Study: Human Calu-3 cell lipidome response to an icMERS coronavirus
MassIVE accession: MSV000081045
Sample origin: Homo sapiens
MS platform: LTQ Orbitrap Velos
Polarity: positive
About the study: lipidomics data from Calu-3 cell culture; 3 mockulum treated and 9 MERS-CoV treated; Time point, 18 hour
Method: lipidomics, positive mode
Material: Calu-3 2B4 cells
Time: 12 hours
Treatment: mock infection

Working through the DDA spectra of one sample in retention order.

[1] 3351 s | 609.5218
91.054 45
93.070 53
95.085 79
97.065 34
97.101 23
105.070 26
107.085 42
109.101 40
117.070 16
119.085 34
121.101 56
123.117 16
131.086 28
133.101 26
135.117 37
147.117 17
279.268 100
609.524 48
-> Best formula C41H68O3 as [M+H]+; not identified further.
Assigned peaks: m/z 609.524 C41H69O3+ precursor | m/z 279.268 C19H35O+ | m/z 147.117 C11H15+ | m/z 135.117 C10H15+ | m/z 133.101 C10H13+ | m/z 131.086 C10H11+ | m/z 123.117 C9H15+ | m/z 121.101 C9H13+ | m/z 119.085 C9H11+ | m/z 117.070 C9H9+ | m/z 109.101 C8H13+ | m/z 107.085 C8H11+ | m/z 105.070 C8H9+ | m/z 97.101 C7H13+ | m/z 97.065 C6H9O+ | m/z 95.085 C7H11+ | m/z 93.070 C7H9+ | m/z 91.054 C7H7+

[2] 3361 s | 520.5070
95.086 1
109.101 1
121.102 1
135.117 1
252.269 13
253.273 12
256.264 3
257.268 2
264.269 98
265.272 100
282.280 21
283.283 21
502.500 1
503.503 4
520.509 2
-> Fragments are those of a ceramide. Mass fits Cer 18:1;O2/16:0, C34H67NO3, as [M+H-H2O]+.
Assigned peaks: m/z 520.509 C34H66NO2+ precursor | m/z 282.280 C18H36NO+ | m/z 264.269 C18H34N+ | m/z 252.269 C17H34N+

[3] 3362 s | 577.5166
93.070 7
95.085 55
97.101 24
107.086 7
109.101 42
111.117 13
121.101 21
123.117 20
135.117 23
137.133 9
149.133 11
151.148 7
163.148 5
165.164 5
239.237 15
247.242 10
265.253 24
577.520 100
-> The ion is C37H69O4+.
Assigned peaks: m/z 577.520 C37H69O4+ precursor | m/z 265.253 C18H33O+ | m/z 247.242 C18H31+ | m/z 239.237 C16H31O+ | m/z 165.164 C12H21+ | m/z 163.148 C12H19+ | m/z 151.148 C11H19+ | m/z 149.133 C11H17+ | m/z 137.133 C10H17+ | m/z 135.117 C10H15+ | m/z 123.117 C9H15+ | m/z 121.101 C9H13+ | m/z 111.117 C8H15+ | m/z 109.101 C8H13+ | m/z 107.086 C8H11+ | m/z 97.101 C7H13+ | m/z 95.085 C7H11+ | m/z 93.070 C7H9+

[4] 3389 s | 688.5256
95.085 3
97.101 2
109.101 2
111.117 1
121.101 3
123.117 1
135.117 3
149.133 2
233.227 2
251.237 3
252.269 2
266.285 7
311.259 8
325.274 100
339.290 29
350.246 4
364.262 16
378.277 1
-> Ion C38H75NO7P+, likely [M+H]+ of C38H74NO7P; structure open.
Assigned peaks: m/z 364.262 C18H39NO4P+ | m/z 350.246 C17H37NO4P+ | m/z 339.290 C21H39O3+ | m/z 325.274 C20H37O3+ | m/z 311.259 C19H35O3+ | m/z 266.285 C18H36N+

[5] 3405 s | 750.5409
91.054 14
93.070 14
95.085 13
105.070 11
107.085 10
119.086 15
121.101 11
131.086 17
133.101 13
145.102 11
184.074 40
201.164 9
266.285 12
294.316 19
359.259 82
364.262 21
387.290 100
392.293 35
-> The ion is C43H77NO7P+.
Assigned peaks: m/z 392.293 C20H43NO4P+ | m/z 387.290 C25H39O3+ | m/z 364.262 C18H39NO4P+ | m/z 359.259 C23H35O3+ | m/z 294.316 C20H40N+ | m/z 266.285 C18H36N+ | m/z 201.164 C15H21+ | m/z 184.074 C5H15NO4P+ | m/z 145.102 C11H13+ | m/z 133.101 C10H13+ | m/z 131.086 C10H11+ | m/z 121.101 C9H13+ | m/z 119.086 C9H11+ | m/z 107.085 C8H11+ | m/z 105.070 C8H9+ | m/z 95.085 C7H11+ | m/z 93.070 C7H9+ | m/z 91.054 C7H7+

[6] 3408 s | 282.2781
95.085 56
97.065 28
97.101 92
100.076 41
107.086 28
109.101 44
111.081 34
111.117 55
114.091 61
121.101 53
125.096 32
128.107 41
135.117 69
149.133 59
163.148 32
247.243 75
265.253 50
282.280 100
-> Lipid FA 18:1 amide (C18H35NO, [M+H]+), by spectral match. The chain is known only by its carbons and double bonds.
Assigned peaks: m/z 282.280 C18H36NO+ precursor | m/z 265.253 C18H33O+ (loss of NH3) | m/z 247.243 C18H31+ (loss of H2O + NH3) | m/z 149.133 C11H17+ | m/z 135.117 C10H15+ | m/z 128.107 C7H14NO+ | m/z 125.096 C8H13O+ | m/z 121.101 C9H13+ | m/z 114.091 C6H12NO+ | m/z 111.117 C8H15+ | m/z 111.081 C7H11O+ | m/z 109.101 C8H13+ | m/z 107.086 C8H11+ | m/z 100.076 C5H10NO+ | m/z 97.101 C7H13+ | m/z 97.065 C6H9O+ | m/z 95.085 C7H11+

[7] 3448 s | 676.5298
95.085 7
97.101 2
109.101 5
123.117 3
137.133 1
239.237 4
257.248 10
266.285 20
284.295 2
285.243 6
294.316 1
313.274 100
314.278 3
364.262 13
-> Ion C37H75NO7P+, likely [M+H]+ of C37H74NO7P; structure open. Class: Glycerophospholipids.
Assigned peaks: m/z 364.262 C18H39NO4P+ | m/z 313.274 C19H37O3+ | m/z 285.243 C17H33O3+ | m/z 266.285 C18H36N+ | m/z 257.248 C16H33O2+ | m/z 109.101 C8H13+ | m/z 95.085 C7H11+

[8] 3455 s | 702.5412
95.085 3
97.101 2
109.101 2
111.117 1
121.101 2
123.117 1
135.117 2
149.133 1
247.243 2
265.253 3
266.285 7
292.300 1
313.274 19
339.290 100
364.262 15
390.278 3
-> Ion C39H77NO7P+, likely [M+H]+ of C39H76NO7P; structure open.
Assigned peaks: m/z 364.262 C18H39NO4P+ | m/z 339.290 C21H39O3+ | m/z 313.274 C19H37O3+ | m/z 266.285 C18H36N+

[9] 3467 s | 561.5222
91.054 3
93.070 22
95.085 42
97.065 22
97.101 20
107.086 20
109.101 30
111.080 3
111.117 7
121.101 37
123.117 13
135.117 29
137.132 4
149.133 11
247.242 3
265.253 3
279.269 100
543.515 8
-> Ion formula probably C37H69O3+.
Assigned peaks: m/z 543.515 C37H67O2+ (loss of H2O) | m/z 279.269 C19H35O+ | m/z 149.133 C11H17+ | m/z 137.132 C10H17+ | m/z 135.117 C10H15+ | m/z 123.117 C9H15+ | m/z 121.101 C9H13+ | m/z 111.117 C8H15+ | m/z 109.101 C8H13+ | m/z 107.086 C8H11+ | m/z 97.101 C7H13+ | m/z 97.065 C6H9O+ | m/z 95.085 C7H11+ | m/z 93.070 C7H9+

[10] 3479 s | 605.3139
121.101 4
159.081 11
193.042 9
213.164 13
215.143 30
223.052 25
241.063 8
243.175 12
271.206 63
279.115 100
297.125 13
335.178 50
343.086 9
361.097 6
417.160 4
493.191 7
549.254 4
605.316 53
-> C33H50O6P2, seen as [M+H]+. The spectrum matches Bis (2,4-di-tert-butylphenyl) pentaerythritol diphosphite, CC(C)(C)c1ccc(OP2OCC3(CO2)COP(Oc2ccc(C(C)(C)C)cc2C(C)(C)C)OC3)c(C(C)(C)C)c1 (MSI level 2). Regioisomers cannot be ruled out by MS2.
Assigned peaks: m/z 605.316 C33H51O6P2+ precursor | m/z 335.178 C19H28O3P+ | m/z 279.115 C15H20O3P+ | m/z 271.206 C19H27O+ | m/z 243.175 C17H23O+ | m/z 223.052 C11H12O3P+ | m/z 215.143 C15H19O+ | m/z 213.164 C16H21+ | m/z 159.081 C11H11O+

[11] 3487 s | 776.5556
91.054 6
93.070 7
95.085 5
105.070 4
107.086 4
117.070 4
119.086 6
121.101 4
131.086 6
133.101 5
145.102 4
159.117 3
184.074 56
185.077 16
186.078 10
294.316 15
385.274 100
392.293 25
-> The ion is C45H79NO7P+. Class: Glycerophospholipids.
Assigned peaks: m/z 392.293 C20H43NO4P+ | m/z 385.274 C25H37O3+ | m/z 294.316 C20H40N+ | m/z 184.074 C5H15NO4P+ | m/z 145.102 C11H13+ | m/z 133.101 C10H13+ | m/z 131.086 C10H11+ | m/z 119.086 C9H11+ | m/z 117.070 C9H9+ | m/z 107.086 C8H11+ | m/z 105.070 C8H9+ | m/z 95.085 C7H11+ | m/z 93.070 C7H9+ | m/z 91.054 C7H7+

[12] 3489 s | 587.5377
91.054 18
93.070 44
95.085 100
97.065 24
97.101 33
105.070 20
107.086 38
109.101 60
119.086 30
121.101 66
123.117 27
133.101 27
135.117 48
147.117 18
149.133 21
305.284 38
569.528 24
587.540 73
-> Ion formula probably C39H71O3+.
Assigned peaks: m/z 587.540 C39H71O3+ precursor | m/z 569.528 C39H69O2+ (loss of H2O) | m/z 305.284 C21H37O+ | m/z 149.133 C11H17+ | m/z 147.117 C11H15+ | m/z 135.117 C10H15+ | m/z 133.101 C10H13+ | m/z 123.117 C9H15+ | m/z 121.101 C9H13+ | m/z 119.086 C9H11+ | m/z 109.101 C8H13+ | m/z 107.086 C8H11+ | m/z 105.070 C8H9+ | m/z 97.101 C7H13+ | m/z 97.065 C6H9O+ | m/z 95.085 C7H11+ | m/z 93.070 C7H9+ | m/z 91.054 C7H7+

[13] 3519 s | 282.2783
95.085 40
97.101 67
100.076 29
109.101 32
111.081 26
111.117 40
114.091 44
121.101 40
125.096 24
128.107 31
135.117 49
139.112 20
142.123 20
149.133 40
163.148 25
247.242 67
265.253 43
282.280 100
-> FA 18:1 amide, C18H35NO, [M+H]+ (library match). Double-bond position and branching are not determined.
Assigned peaks: m/z 282.280 C18H36NO+ precursor | m/z 265.253 C18H33O+ (loss of NH3) | m/z 247.242 C18H31+ (loss of H2O + NH3) | m/z 149.133 C11H17+ | m/z 142.123 C8H16NO+ | m/z 139.112 C9H15O+ | m/z 135.117 C10H15+ | m/z 128.107 C7H14NO+ | m/z 125.096 C8H13O+ | m/z 121.101 C9H13+ | m/z 114.091 C6H12NO+ | m/z 111.117 C8H15+ | m/z 111.081 C7H11O+ | m/z 109.101 C8H13+ | m/z 100.076 C5H10NO+ | m/z 97.101 C7H13+ | m/z 95.085 C7H11+

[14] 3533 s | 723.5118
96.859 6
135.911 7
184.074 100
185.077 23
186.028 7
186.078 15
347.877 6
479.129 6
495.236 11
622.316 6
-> No annotation.

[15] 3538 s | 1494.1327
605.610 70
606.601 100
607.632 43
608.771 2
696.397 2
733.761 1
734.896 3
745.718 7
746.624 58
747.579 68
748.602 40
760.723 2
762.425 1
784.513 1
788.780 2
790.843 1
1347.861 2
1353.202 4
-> Unassigned.

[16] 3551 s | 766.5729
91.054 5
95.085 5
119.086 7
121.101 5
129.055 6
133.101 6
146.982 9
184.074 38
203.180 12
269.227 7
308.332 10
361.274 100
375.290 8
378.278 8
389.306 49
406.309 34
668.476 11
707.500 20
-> The ion is C44H81NO7P+.
Assigned peaks: m/z 707.500 C41H72O7P+ (loss of C3H9N) | m/z 668.476 C38H69O7P+• | m/z 406.309 C21H45NO4P+ | m/z 389.306 C25H41O3+ | m/z 378.278 C19H41NO4P+ | m/z 375.290 C24H39O3+ | m/z 361.274 C23H37O3+ | m/z 308.332 C21H42N+ | m/z 269.227 C20H29+ | m/z 203.180 C15H23+ | m/z 184.074 C5H15NO4P+ | m/z 133.101 C10H13+ | m/z 129.055 C6H9O3+ | m/z 121.101 C9H13+ | m/z 119.086 C9H11+ | m/z 95.085 C7H11+ | m/z 91.054 C7H7+

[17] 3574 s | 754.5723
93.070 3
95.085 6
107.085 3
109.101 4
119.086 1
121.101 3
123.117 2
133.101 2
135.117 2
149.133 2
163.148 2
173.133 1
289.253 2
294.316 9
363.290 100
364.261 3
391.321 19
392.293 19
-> The ion is C43H81NO7P+.
Assigned peaks: m/z 392.293 C20H43NO4P+ | m/z 391.321 C25H43O3+ | m/z 363.290 C23H39O3+ | m/z 294.316 C20H40N+ | m/z 95.085 C7H11+

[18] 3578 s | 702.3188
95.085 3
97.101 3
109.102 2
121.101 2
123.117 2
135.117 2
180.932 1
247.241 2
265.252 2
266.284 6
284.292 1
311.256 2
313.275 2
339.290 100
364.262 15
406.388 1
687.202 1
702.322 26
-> Ion C37H42F2N7O5+; neutral C37H41F2N7O5, RDBE 20; structure open.

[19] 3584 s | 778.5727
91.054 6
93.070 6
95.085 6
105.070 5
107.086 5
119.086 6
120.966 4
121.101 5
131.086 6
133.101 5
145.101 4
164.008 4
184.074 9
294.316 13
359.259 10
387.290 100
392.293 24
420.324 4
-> The ion is C45H81NO7P+.
Assigned peaks: m/z 420.324 C22H47NO4P+ | m/z 392.293 C20H43NO4P+ | m/z 387.290 C25H39O3+ | m/z 359.259 C23H35O3+ | m/z 294.316 C20H40N+ | m/z 184.074 C5H15NO4P+ | m/z 133.101 C10H13+ | m/z 131.086 C10H11+ | m/z 121.101 C9H13+ | m/z 119.086 C9H11+ | m/z 107.086 C8H11+ | m/z 105.070 C8H9+ | m/z 95.085 C7H11+ | m/z 93.070 C7H9+ | m/z 91.054 C7H7+

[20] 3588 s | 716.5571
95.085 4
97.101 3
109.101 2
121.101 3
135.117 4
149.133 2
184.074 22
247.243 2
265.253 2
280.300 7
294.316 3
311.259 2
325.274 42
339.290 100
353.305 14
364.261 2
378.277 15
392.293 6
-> Ion C40H79NO7P+, likely [M+H]+ of C40H78NO7P; structure open.
Assigned peaks: m/z 392.293 C20H43NO4P+ | m/z 378.277 C19H41NO4P+ | m/z 353.305 C22H41O3+ | m/z 339.290 C21H39O3+ | m/z 325.274 C20H37O3+ | m/z 280.300 C19H38N+ | m/z 184.074 C5H15NO4P+ | m/z 135.117 C10H15+ | m/z 95.085 C7H11+

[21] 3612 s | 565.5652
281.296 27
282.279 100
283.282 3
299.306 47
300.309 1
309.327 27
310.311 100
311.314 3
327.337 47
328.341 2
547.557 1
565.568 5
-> The ion is C36H73N2O2+.
Assigned peaks: m/z 565.568 C36H73N2O2+ precursor | m/z 327.337 C20H43N2O+ | m/z 310.311 C20H40NO+ | m/z 309.327 C20H41N2+ | m/z 299.306 C18H39N2O+ | m/z 282.279 C18H36NO+ | m/z 281.296 C18H37N2+

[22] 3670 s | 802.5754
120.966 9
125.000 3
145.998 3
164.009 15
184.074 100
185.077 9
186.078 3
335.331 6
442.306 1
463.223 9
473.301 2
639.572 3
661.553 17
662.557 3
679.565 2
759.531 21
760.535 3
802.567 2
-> Precursor ion composition C47H81NO7P+; no structure assigned.
Assigned peaks: m/z 802.567 C47H81NO7P+ precursor | m/z 759.531 C45H76O7P+ (loss of C2H5N) | m/z 335.331 C23H43O+ | m/z 184.074 C5H15NO4P+

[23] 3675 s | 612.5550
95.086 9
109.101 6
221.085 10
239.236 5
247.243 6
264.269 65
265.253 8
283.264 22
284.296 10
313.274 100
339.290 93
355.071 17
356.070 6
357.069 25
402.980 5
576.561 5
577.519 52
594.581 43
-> The ion is C37H74NO5+.
Assigned peaks: m/z 577.519 C37H69O4+ (loss of H2O + NH3) | m/z 339.290 C21H39O3+ | m/z 313.274 C19H37O3+ | m/z 283.264 C18H35O2+ | m/z 265.253 C18H33O+ | m/z 264.269 C18H34N+ | m/z 247.243 C18H31+ | m/z 109.101 C8H13+ | m/z 95.086 C7H11+

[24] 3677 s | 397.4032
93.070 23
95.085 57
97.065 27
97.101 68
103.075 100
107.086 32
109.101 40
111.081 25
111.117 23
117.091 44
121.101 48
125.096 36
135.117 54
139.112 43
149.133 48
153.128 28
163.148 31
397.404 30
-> Ion formula probably C26H53O2+.
Assigned peaks: m/z 397.404 C26H53O2+ precursor | m/z 163.148 C12H19+ | m/z 153.128 C10H17O+ | m/z 149.133 C11H17+ | m/z 139.112 C9H15O+ | m/z 135.117 C10H15+ | m/z 125.096 C8H13O+ | m/z 121.101 C9H13+ | m/z 117.091 C6H13O2+ | m/z 111.117 C8H15+ | m/z 111.081 C7H11O+ | m/z 109.101 C8H13+ | m/z 107.086 C8H11+ | m/z 103.075 C5H11O2+ | m/z 97.101 C7H13+ | m/z 97.065 C6H9O+ | m/z 95.085 C7H11+ | m/z 93.070 C7H9+

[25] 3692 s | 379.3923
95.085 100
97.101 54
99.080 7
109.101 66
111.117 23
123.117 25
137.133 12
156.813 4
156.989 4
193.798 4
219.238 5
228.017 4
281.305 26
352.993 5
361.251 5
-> The ion is C26H51O+.
Assigned peaks: m/z 137.133 C10H17+ | m/z 123.117 C9H15+ | m/z 111.117 C8H15+ | m/z 109.101 C8H13+ | m/z 99.080 C6H11O+ | m/z 97.101 C7H13+ | m/z 95.085 C7H11+

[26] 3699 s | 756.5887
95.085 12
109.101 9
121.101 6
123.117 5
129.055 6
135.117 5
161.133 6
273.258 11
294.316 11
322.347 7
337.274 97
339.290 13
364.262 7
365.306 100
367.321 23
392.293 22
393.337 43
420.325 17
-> The ion is C43H83NO7P+.
Assigned peaks: m/z 420.325 C22H47NO4P+ | m/z 393.337 C25H45O3+ | m/z 392.293 C20H43NO4P+ | m/z 367.321 C23H43O3+ | m/z 365.306 C23H41O3+ | m/z 364.262 C18H39NO4P+ | m/z 339.290 C21H39O3+ | m/z 337.274 C21H37O3+ | m/z 322.347 C22H44N+ | m/z 294.316 C20H40N+ | m/z 273.258 C20H33+ | m/z 161.133 C12H17+ | m/z 135.117 C10H15+ | m/z 129.055 C6H9O3+ | m/z 123.117 C9H15+ | m/z 121.101 C9H13+ | m/z 109.101 C8H13+ | m/z 95.085 C7H11+

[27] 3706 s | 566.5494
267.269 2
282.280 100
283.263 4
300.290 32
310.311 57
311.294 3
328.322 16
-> Ion C36H72NO3+, likely [M+H]+ of C36H71NO3; structure open. Class: Fatty Acyls.
Assigned peaks: m/z 328.322 C20H42NO2+ | m/z 310.311 C20H40NO+ | m/z 300.290 C18H38NO2+ | m/z 283.263 C18H35O2+ | m/z 282.280 C18H36NO+
Ranked candidates for C36H71NO3 [M+H]+: N-hexadecanoyl-N-(2-hydroxyethyl)octadecanamide, CCCCCCCCCCCCCCCCCC(=O)N(CCO)C(=O)CCCCCCCCCCCCCCC, p=6% | CCCCCCCCCCCCCCCCCC(=O)NCCOC(=O)CCCCCCCCCCCCCCC (in silico), p=3% | CCCCCCCCCCCCCCCCCC(=O)OCCNC(=O)CCCCCCCCCCCCCCC (in silico), p=3% | something else, p=88%

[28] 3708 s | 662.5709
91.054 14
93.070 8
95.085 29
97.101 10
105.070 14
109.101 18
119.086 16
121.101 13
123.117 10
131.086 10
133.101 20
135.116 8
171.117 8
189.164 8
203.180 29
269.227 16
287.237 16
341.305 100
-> DG 18:0_20:4, C41H72O5, [M+NH4]+ (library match). Double-bond positions are not determined.
Assigned peaks: m/z 341.305 C21H41O3+ | m/z 287.237 C20H31O+ | m/z 269.227 C20H29+ | m/z 203.180 C15H23+ | m/z 189.164 C14H21+ | m/z 171.117 C13H15+ | m/z 135.116 C10H15+ | m/z 133.101 C10H13+ | m/z 131.086 C10H11+ | m/z 123.117 C9H15+ | m/z 121.101 C9H13+ | m/z 119.086 C9H11+ | m/z 109.101 C8H13+ | m/z 105.070 C8H9+ | m/z 97.101 C7H13+ | m/z 95.085 C7H11+ | m/z 93.070 C7H9+ | m/z 91.054 C7H7+

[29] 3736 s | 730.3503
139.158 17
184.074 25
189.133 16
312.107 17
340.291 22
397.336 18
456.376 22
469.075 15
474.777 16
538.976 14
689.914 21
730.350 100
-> Best formula C40H46F3N7OS as [M+H]+; not identified further.
Assigned peaks: m/z 730.350 C40H47F3N7OS+ precursor | m/z 469.075 C28H14F3NOS+•
